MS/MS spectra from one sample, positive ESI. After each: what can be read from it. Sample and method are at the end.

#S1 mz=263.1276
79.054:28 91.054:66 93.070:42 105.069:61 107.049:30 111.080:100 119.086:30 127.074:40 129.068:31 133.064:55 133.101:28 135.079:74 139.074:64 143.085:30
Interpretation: Likely formula C15H18O4 ([M+H]+, ion C15H19O4+). Eluted at 232 s.
Assigned peaks: m/z 79.054 C6H7+ (C9H12O4 lost); m/z 91.054 C7H7+ (C8H12O4 lost); m/z 93.070 C7H9+ (C8H10O4 lost); m/z 105.069 C8H9+ (C7H10O4 lost); m/z 107.049 C7H7O+ (C8H12O3 lost); m/z 111.080 C7H11O+ (C8H8O3 lost); m/z 119.086 C9H11+ (C6H8O4 lost); m/z 127.074 C7H11O2+ (C8H8O2 lost); m/z 129.068 C10H9+ (C5H10O4 lost); m/z 133.064 C9H9O+ (C6H10O3 lost); m/z 133.101 C10H13+ (C5H6O4 lost); m/z 135.079 C9H11O+ (C6H8O3 lost); m/z 143.085 C11H11+ (C4H8O4 lost)

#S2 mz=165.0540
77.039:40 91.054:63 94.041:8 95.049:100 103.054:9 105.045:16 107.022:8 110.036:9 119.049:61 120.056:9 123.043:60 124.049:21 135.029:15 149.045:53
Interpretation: Ion formula C9H9O3+; adduct and structure open. Eluted at 22 s.
Assigned peaks: m/z 77.039 C6H5+ (C3H4O3 lost); m/z 91.054 C7H7+ (C2H2O3 lost); m/z 95.049 C6H7O+ (C3H2O2 lost); m/z 103.054 C8H7+ (CH2O3 lost); m/z 119.049 C8H7O+ (CH2O2 lost); m/z 123.043 C7H7O2+ (C2H2O lost)

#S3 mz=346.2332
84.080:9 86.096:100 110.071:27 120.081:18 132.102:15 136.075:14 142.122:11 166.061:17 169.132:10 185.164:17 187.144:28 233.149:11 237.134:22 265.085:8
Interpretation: Likely formula C16H31N3O5 ([M+H]+, ion C16H32N3O5+). Eluted at 196 s.
Assigned peaks: m/z 84.080 C5H10N+; m/z 86.096 C5H12N+; m/z 110.071 C5H8N3+; m/z 120.081 C8H10N+; m/z 132.102 C6H14NO2+; m/z 136.075 C8H10NO+; m/z 142.122 C8H16NO+; m/z 166.061 C7H8N3O2+ (C9H24O3 lost); m/z 185.164 C10H21N2O+ (C6H11NO4 lost); m/z 187.144 C9H19N2O2+ (C7H13NO3 lost); m/z 233.149 C10H21N2O4+ (C6H11NO lost); m/z 237.134 C13H19NO3+•

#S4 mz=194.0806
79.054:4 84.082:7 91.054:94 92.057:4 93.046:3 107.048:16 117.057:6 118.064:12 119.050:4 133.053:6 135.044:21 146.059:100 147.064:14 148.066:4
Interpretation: Ion formula C10H12NO3+; adduct and structure open. Eluted at 156 s.
Assigned peaks: m/z 91.054 C7H7+ (C3H5NO3 lost); m/z 107.048 C7H7O+ (C3H5NO2 lost); m/z 118.064 C8H8N+ (C2H4O3 lost); m/z 135.044 C8H7O2+ (C2H5NO lost); m/z 146.059 C9H8NO+ (CH4O2 lost)

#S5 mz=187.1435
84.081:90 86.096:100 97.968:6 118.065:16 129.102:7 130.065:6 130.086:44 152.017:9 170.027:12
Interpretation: Ion formula C9H19N2O2+; adduct and structure open. Eluted at 44 s.
Assigned peaks: m/z 84.081 C5H10N+ (C4H9NO2 lost); m/z 86.096 C5H12N+ (C4H7NO2 lost); m/z 129.102 C6H13N2O+ (C3H6O lost); m/z 130.086 C6H12NO2+ (C3H7N lost)

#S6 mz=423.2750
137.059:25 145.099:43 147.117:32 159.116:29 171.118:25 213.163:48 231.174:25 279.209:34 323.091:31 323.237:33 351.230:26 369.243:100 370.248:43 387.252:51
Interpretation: Ion formula C24H39O6+; adduct and structure open. Eluted at 263 s.
Assigned peaks: m/z 137.059 C8H9O2+; m/z 145.099 C11H13+; m/z 147.117 C11H15+; m/z 159.116 C12H15+; m/z 213.163 C16H21+; m/z 231.174 C16H23O+ (C8H16O5 lost); m/z 279.209 C21H27+ (C3H12O6 lost); m/z 323.237 C23H31O+ (CH8O5 lost); m/z 351.230 C24H31O2+ (H8O4 lost); m/z 369.243 C24H33O3+ (3 H2O lost); m/z 387.252 C24H35O4+ (2 H2O lost)

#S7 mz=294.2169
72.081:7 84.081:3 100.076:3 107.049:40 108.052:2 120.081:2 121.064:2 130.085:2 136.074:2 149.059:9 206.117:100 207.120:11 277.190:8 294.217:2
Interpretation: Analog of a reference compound (NCCCCNCCCNC(=O)C=Cc1ccccc1); mass difference +18.0106, +H2O. That gives C16H28N3O2+. The link is tentative. Eluted at 30 s.
Assigned peaks: m/z 72.081 C4H10N+; m/z 121.064 C8H9O+ (C8H19N3O lost); m/z 149.059 C9H9O2+ (C7H19N3 lost); m/z 206.117 C12H16NO2+ (C4H12N2 lost); m/z 277.190 C16H25N2O2+ (NH3 lost); m/z 294.217 precursor

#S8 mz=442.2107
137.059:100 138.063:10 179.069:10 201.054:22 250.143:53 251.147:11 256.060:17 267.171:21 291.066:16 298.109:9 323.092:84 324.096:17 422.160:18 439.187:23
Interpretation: No annotation. Eluted at 265 s.

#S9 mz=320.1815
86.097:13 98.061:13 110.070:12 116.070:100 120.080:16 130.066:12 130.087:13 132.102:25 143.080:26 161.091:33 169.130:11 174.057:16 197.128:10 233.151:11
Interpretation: Likely formula C13H25N3O6 ([M+H]+, ion C13H26N3O6+). Likely class: Carboxylic acids and derivatives. Eluted at 63 s.
Assigned peaks: m/z 86.097 C5H12N+; m/z 110.070 C5H8N3+; m/z 116.070 C5H10NO2+; m/z 120.080 C8H10N+; m/z 132.102 C6H14NO2+ (C7H12N2O4 lost); m/z 143.080 C6H11N2O2+ (C7H15NO4 lost); m/z 161.091 C6H13N2O3+ (C7H13NO3 lost); m/z 197.128 C10H17N2O2+ (C3H9NO4 lost)
Structure candidates for C13H25N3O6 [M+H]+, most likely first: Ser-Thr-Ile, CCC(C)C(NC(=O)C(NC(=O)C(N)CO)C(C)O)C(=O)O 0.10; Ser-Thr-Leu, CC(C)CC(NC(=O)C(NC(=O)C(N)CO)C(C)O)C(=O)O 0.10; not listed 0.80

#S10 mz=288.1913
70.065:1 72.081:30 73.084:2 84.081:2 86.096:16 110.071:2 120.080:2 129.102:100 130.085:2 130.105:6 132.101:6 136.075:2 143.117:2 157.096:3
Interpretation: Level 3: related to the [M+H]+ ion of ValylIsoleucine, CCC(C)C(NC(=O)C(N)C(C)C)C(=O)O, with +C2H3NO (+57.0215 Da). Ion C13H26N3O4+, neutral C13H25N3O4. The formula is firmer than the structure. Eluted at 164 s.
Assigned peaks: m/z 70.065 C4H8N+; m/z 72.081 C4H10N+; m/z 84.081 C5H10N+; m/z 86.096 C5H12N+; m/z 129.102 C6H13N2O+ (C7H13NO3 lost); m/z 132.101 C6H14NO2+ (C7H12N2O2 lost); m/z 143.117 C7H15N2O+ (C6H11NO3 lost)

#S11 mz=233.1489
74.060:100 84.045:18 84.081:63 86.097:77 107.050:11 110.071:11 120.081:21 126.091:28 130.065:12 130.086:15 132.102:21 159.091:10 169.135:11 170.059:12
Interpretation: Likely formula C10H20N2O4 ([M+H]+, ion C10H21N2O4+). Eluted at 50 s.
Assigned peaks: m/z 74.060 C3H8NO+ (C7H13NO3 lost); m/z 84.045 C4H6NO+ (C6H15NO3 lost); m/z 84.081 C5H10N+ (C5H11NO4 lost); m/z 86.097 C5H12N+ (C5H9NO4 lost); m/z 120.081 C8H10N+ (C2H11NO4 lost); m/z 126.091 C7H12NO+ (C3H9NO3 lost); m/z 130.065 C9H8N+ (CH13NO4 lost); m/z 130.086 C6H12NO2+ (C4H9NO2 lost); m/z 132.102 C6H14NO2+ (C4H7NO2 lost)
Structure candidates for C10H20N2O4 [M+H]+, most likely first: Thr-Ile, CCC(C)C(NC(=O)C(N)C(C)O)C(=O)O 0.18; Threonylleucine, CC(C)CC(NC(=O)C(N)C(C)O)C(=O)O 0.06; not listed 0.76

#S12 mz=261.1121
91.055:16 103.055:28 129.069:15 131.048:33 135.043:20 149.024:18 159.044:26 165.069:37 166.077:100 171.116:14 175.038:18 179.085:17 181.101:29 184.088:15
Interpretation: Ion formula C15H17O4+; adduct and structure open. Eluted at 235 s.
Assigned peaks: m/z 103.055 C8H7+ (C7H10O4 lost); m/z 129.069 C10H9+ (C5H8O4 lost); m/z 131.048 C9H7O+ (C6H10O3 lost); m/z 135.043 C8H7O2+ (C7H10O2 lost); m/z 149.024 C8H5O3+ (C7H12O lost); m/z 159.044 C10H7O2+ (C5H10O2 lost); m/z 165.069 C13H9+ (C2H8O4 lost); m/z 166.077 C13H10+•; m/z 171.116 C13H15+ (C2H2O4 lost); m/z 175.038 C10H7O3+ (C5H10O lost); m/z 179.085 C14H11+ (CH6O4 lost); m/z 181.101 C14H13+ (CH4O4 lost); m/z 184.088 C13H12O+•

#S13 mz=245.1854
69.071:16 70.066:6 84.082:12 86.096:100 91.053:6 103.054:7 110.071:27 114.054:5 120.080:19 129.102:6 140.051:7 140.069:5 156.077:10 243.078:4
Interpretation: Likely formula C12H24N2O3 ([M+H]+, ion C12H25N2O3+). Eluted at 166 s.
Assigned peaks: m/z 70.066 C4H8N+ (C8H17NO3 lost); m/z 86.096 C5H12N+ (C7H13NO3 lost); m/z 91.053 C7H7+ (C5H18N2O3 lost); m/z 103.054 C8H7+ (C4H18N2O3 lost); m/z 114.054 C5H8NO2+ (C7H17NO lost); m/z 120.080 C8H10N+ (C4H15NO3 lost); m/z 129.102 C6H13N2O+ (C6H12O2 lost)

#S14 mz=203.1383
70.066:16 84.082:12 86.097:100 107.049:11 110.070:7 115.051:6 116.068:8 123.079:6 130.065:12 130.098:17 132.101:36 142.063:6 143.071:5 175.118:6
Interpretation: Ion formula C9H19N2O3+; adduct and structure open. Eluted at 46 s.
Assigned peaks: m/z 70.066 C4H8N+ (C5H11NO3 lost); m/z 86.097 C5H12N+ (C4H7NO3 lost); m/z 107.049 C7H7O+ (C2H12N2O2 lost); m/z 115.051 C4H7N2O2+ (C5H12O lost); m/z 132.101 C6H14NO2+ (C3H5NO lost)
Structure candidates for C9H18N2O3 [M+H]+, most likely first: Ala-Ile, CCC(C)C(NC(=O)C(C)N)C(=O)O 0.12; Ala-Leu, CC(C)CC(NC(=O)C(C)N)C(=O)O 0.06; not listed 0.82

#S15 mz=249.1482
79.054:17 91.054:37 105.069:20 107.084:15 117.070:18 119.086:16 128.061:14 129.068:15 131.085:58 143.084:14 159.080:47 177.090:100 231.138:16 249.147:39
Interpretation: Likely formula C15H20O3 ([M+H]+, ion C15H21O3+). Eluted at 217 s.
Assigned peaks: m/z 79.054 C6H7+ (C9H14O3 lost); m/z 91.054 C7H7+ (C8H14O3 lost); m/z 105.069 C8H9+ (C7H12O3 lost); m/z 107.084 C8H11+ (C7H10O3 lost); m/z 117.070 C9H9+ (C6H12O3 lost); m/z 128.061 C10H8+•; m/z 131.085 C10H11+ (C5H10O3 lost); m/z 143.084 C11H11+ (C4H10O3 lost); m/z 159.080 C11H11O+ (C4H10O2 lost); m/z 177.090 C11H13O2+ (C4H8O lost); m/z 231.138 C15H19O2+ (H2O lost); m/z 249.147 precursor

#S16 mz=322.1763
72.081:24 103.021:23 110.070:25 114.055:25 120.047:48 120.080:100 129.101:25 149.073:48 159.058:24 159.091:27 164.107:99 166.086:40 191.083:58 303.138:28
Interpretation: Likely formula C16H23N3O4 ([M+H]+, ion C16H24N3O4+). Eluted at 180 s.
Assigned peaks: m/z 72.081 C4H10N+; m/z 110.070 C5H8N3+; m/z 114.055 C5H8NO2+; m/z 120.080 C8H10N+; m/z 129.101 C6H13N2O+ (C10H11NO3 lost); m/z 159.091 C10H11N2+ (C6H13NO4 lost); m/z 164.107 C10H14NO+ (C6H10N2O3 lost); m/z 166.086 C9H12NO2+ (C7H12N2O2 lost)
Structure candidates for C16H23N3O4 [M+H]+, most likely first: Val-Gly-Phe, CC(C)C(N)C(=O)NCC(=O)NC(Cc1ccccc1)C(=O)O 0.43; not listed 0.57

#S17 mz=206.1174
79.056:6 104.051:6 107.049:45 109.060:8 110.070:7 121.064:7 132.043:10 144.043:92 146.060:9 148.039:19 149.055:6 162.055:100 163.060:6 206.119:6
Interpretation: Ion formula C12H16NO2+; adduct and structure open. Eluted at 65 s.
Assigned peaks: m/z 107.049 C7H7O+ (C5H9NO lost); m/z 121.064 C8H9O+ (C4H7NO lost); m/z 132.043 C8H6NO+ (C4H10O lost); m/z 144.043 C9H6NO+ (C3H10O lost); m/z 146.060 C9H8NO+ (C3H8O lost); m/z 148.039 C8H6NO2+ (C4H10 lost); m/z 162.055 C9H8NO2+ (C3H8 lost)

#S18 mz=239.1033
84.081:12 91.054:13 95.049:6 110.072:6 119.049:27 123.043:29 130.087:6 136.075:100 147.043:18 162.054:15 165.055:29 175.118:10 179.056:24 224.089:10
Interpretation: Neutral formula C11H14N2O4 ([M+H]+); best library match Gly-Tyr, SMILES NCC(O)=NC(Cc1ccc(O)cc1)C(=O)O. Eluted at 32 s.
Assigned peaks: m/z 84.081 C5H10N+ (C6H5NO4 lost); m/z 91.054 C7H7+ benzyl/tropylium; m/z 95.049 C6H7O+ (*c1ccc(O)cc1); m/z 119.049 C8H7O+ (C3H8N2O3 lost); m/z 123.043 C7H7O2+ (C4H8N2O2 lost); m/z 136.075 C8H10NO+ tyrosine immonium; m/z 147.043 C9H7O2+ (C2H8N2O2 lost); m/z 162.054 C9H8NO2+ (C2H7NO2 lost); m/z 165.055 C9H9O3+ (*C(Cc1ccc(O)cc1)C(=O)O)

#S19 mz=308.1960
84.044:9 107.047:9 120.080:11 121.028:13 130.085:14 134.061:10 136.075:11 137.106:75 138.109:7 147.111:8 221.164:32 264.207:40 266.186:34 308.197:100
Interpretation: Likely formula C16H25N3O3 ([M+H]+, ion C16H26N3O3+). Likely class: Carboxylic acids and derivatives. Eluted at 103 s.
Assigned peaks: m/z 84.044 C4H6NO+; m/z 107.047 C5H5N3+•; m/z 120.080 C8H10N+ (C8H16N2O3 lost); m/z 121.028 C7H5O2+ (C9H21N3O lost); m/z 130.085 C6H12NO2+ (C10H14N2O lost); m/z 136.075 C8H10NO+ (C8H16N2O2 lost); m/z 137.106 C8H13N2+ (C8H13NO3 lost); m/z 147.111 C6H15N2O2+ (C10H11NO lost); m/z 221.164 C13H21N2O+ (C3H5NO2 lost); m/z 264.207 C15H26N3O+ (CO2 lost); m/z 266.186 C14H24N3O2+ (C2H2O lost); m/z 308.197 precursor

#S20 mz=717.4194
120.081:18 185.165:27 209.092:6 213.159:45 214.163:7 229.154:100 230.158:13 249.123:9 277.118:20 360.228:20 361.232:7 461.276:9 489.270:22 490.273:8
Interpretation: Likely formula C36H56N6O9 ([M+H]+, ion C36H57N6O9+). Eluted at 248 s.
Assigned peaks: m/z 120.081 C8H10N+; m/z 185.165 C10H21N2O+; m/z 209.092 C10H13N2O3+; m/z 213.159 C11H21N2O2+; m/z 229.154 C11H21N2O3+; m/z 249.123 C13H17N2O3+; m/z 489.270 C25H37N4O6+

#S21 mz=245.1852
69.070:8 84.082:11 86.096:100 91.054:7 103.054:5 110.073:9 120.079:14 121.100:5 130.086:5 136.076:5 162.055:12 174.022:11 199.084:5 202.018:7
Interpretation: Likely formula C12H24N2O3 ([M+H]+, ion C12H25N2O3+). Eluted at 146 s.
Assigned peaks: m/z 69.070 C5H9+ (C7H16N2O3 lost); m/z 86.096 C5H12N+ (C7H13NO3 lost); m/z 91.054 C7H7+ (C5H18N2O3 lost); m/z 103.054 C8H7+ (C4H18N2O3 lost); m/z 120.079 C8H10N+ (C4H15NO3 lost); m/z 121.100 C9H13+ (C3H12N2O3 lost); m/z 130.086 C6H12NO2+ (C6H13NO lost)
Structure candidates for C12H24N2O3 [M+H]+, most likely first: Leucylleucine, CC(C)CC(N)C(=O)NC(CC(C)C)C(=O)O 0.07; H-Leu-Ile-OH, CCC(C)C(NC(=O)C(N)CC(C)C)C(=O)O 0.05; not listed 0.88

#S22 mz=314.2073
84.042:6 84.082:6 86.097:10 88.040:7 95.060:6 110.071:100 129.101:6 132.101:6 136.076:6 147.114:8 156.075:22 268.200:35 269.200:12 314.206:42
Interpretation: Ion formula C15H28N3O4+; adduct and structure open. Eluted at 98 s.
Assigned peaks: m/z 86.097 C5H12N+; m/z 88.040 C3H6NO2+; m/z 95.060 C5H7N2+; m/z 110.071 C5H8N3+; m/z 129.101 C6H13N2O+ (C9H15NO3 lost); m/z 132.101 C6H14NO2+ (C9H14N2O2 lost); m/z 156.075 C6H10N3O2+ (C9H18O2 lost); m/z 268.200 C14H26N3O2+ (CH2O2 lost); m/z 314.206 precursor

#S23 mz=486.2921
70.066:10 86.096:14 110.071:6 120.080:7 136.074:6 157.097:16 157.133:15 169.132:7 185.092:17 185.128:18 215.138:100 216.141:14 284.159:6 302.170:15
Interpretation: Likely formula C22H39N5O7 ([M+H]+, ion C22H40N5O7+). Eluted at 180 s.
Assigned peaks: m/z 70.066 C4H8N+; m/z 86.096 C5H12N+; m/z 110.071 C5H8N3+; m/z 120.080 C8H10N+; m/z 157.097 C7H13N2O2+; m/z 157.133 C8H17N2O+; m/z 169.132 C9H17N2O+; m/z 185.092 C8H13N2O3+; m/z 185.128 C9H17N2O2+; m/z 215.138 C10H19N2O3+; m/z 284.159 C13H22N3O4+; m/z 302.170 C13H24N3O5+ (C9H16N2O2 lost)
Structure candidates for C22H39N5O7 [M+H]+, most likely first: CC(C)CC(N)C(=O)NC(C)C(=O)NC(CO)C(=O)N1CCCC1C(=O)NC(C(=O)O)C(C)C (in silico) 0.09; CC(C)CC(NC(=O)C(C)N)C(=O)NC(CO)C(=O)N1CCCC1C(=O)NC(C(=O)O)C(C)C (in silico) 0.03; not listed 0.88

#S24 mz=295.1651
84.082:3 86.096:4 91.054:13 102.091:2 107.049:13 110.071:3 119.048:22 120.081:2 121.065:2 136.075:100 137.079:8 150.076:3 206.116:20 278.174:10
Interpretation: Formula C15H22N2O4, ion [M+H]+. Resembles H-Tyr-Ile-OH (C(c1ccc(O)cc1)C(N)C(=O)NC(C(=O)O)C(C)CC) but not peak for peak; possibly an isomer. Ambiguous: H-Tyr-Leu-OH (CC(C)CC(NC(=O)C(N)Cc1ccc(O)cc1)C(=O)O) fits too. Eluted at 156 s.
Assigned peaks: m/z 86.096 C5H12N+; m/z 91.054 C7H7+; m/z 107.049 C7H7O+ (C8H16N2O3 lost); m/z 119.048 C8H7O+ (C7H16N2O3 lost); m/z 120.081 C8H10N+ (C7H13NO4 lost); m/z 136.075 C8H10NO+ (C7H13NO3 lost)

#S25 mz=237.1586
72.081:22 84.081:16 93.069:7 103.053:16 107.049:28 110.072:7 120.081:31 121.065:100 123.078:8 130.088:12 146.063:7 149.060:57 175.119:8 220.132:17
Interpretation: Likely formula C13H20N2O2 ([M+H]+, ion C13H21N2O2+). Likely class: Benzene and substituted derivatives. Eluted at 85 s.
Assigned peaks: m/z 72.081 C4H10N+ (C9H11NO2 lost); m/z 84.081 C5H10N+ (C8H11NO2 lost); m/z 93.069 C7H9+ (C6H12N2O2 lost); m/z 103.053 C8H7+ (C5H14N2O2 lost); m/z 107.049 C7H7O+ (C6H14N2O lost); m/z 120.081 C8H10N+ (C5H11NO2 lost); m/z 121.065 C8H9O+ (C5H12N2O lost); m/z 149.060 C9H9O2+ (C4H12N2 lost); m/z 220.132 C13H18NO2+ (NH3 lost)
Structure candidates for C13H20N2O2 [M+H]+, most likely first: NCCCCNC(=O)CCc1cccc(O)c1 (in silico) 0.17; N-(4-aminobutyl)-3-(2-hydroxyphenyl)propanamide, NCCCCNC(=O)CCc1ccccc1O 0.05; not listed 0.78

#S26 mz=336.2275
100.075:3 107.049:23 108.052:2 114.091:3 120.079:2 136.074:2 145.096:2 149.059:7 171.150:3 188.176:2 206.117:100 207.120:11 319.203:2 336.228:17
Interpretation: Likely formula C18H29N3O3 ([M+H]+, ion C18H30N3O3+). Eluted at 143 s.
Assigned peaks: m/z 107.049 C7H7O+; m/z 149.059 C9H9O2+ (C9H21N3O lost); m/z 206.117 C12H16NO2+ (C6H14N2O lost); m/z 336.228 precursor
Structure candidates for C18H29N3O3 [M+H]+, most likely first: CC(=O)NCCCCNCCCNC(=O)CCc1ccc(O)cc1 (in silico) 0.22; not listed 0.78

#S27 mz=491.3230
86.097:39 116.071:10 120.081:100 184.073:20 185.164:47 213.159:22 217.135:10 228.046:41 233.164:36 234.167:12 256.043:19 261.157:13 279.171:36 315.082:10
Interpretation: Likely formula C26H42N4O5 ([M+H]+, ion C26H43N4O5+). Eluted at 245 s.
Assigned peaks: m/z 86.097 C5H12N+; m/z 116.071 C5H10NO2+; m/z 120.081 C8H10N+; m/z 185.164 C10H21N2O+; m/z 213.159 C11H21N2O2+; m/z 233.164 C14H21N2O+; m/z 279.171 C15H23N2O3+

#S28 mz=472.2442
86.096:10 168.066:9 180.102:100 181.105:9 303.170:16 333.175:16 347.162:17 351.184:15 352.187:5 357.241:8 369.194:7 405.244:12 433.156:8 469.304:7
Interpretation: No confident match or formula. Eluted at 256 s.

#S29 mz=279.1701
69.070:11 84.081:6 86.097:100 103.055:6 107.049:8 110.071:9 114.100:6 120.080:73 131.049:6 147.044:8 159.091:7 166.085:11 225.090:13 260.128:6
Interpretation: C15H22N2O3, [M+H]+: H-Leu-Phe-OH or an isomer (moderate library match). CC(C)CC(N)C(=O)NC(Cc1ccccc1)C(=O)O. Eluted at 184 s.
Assigned peaks: m/z 69.070 C5H9+; m/z 84.081 C5H10N+ (C10H13NO3 lost); m/z 86.097 C5H12N+ (C10H11NO3 lost); m/z 120.080 C8H10N+ (C7H13NO3 lost); m/z 159.091 C10H11N2+ (C5H12O3 lost); m/z 166.085 C9H12NO2+ (C6H11NO lost)

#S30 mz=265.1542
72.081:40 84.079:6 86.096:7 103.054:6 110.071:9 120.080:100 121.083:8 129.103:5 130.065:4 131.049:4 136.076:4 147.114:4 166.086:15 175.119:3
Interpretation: Likely formula C14H20N2O3 ([M+H]+, ion C14H21N2O3+). Eluted at 155 s.
Assigned peaks: m/z 72.081 C4H10N+ (C10H11NO3 lost); m/z 86.096 C5H12N+ (C9H9NO3 lost); m/z 103.054 C8H7+ (C6H14N2O3 lost); m/z 120.080 C8H10N+ (C6H11NO3 lost); m/z 129.103 C6H13N2O+ (C8H8O2 lost); m/z 131.049 C9H7O+ (C5H14N2O2 lost); m/z 166.086 C9H12NO2+ (C5H9NO lost)

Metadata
Organism: Mus musculus
Instrument: maXis
Preparation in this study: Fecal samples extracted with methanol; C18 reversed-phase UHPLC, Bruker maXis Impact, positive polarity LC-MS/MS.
Run details: material: feces; method: C18 RP-UHPLC, positive mode, maXis Impact; extract: methanol
Title: SEED Mouse Fecal
MassIVE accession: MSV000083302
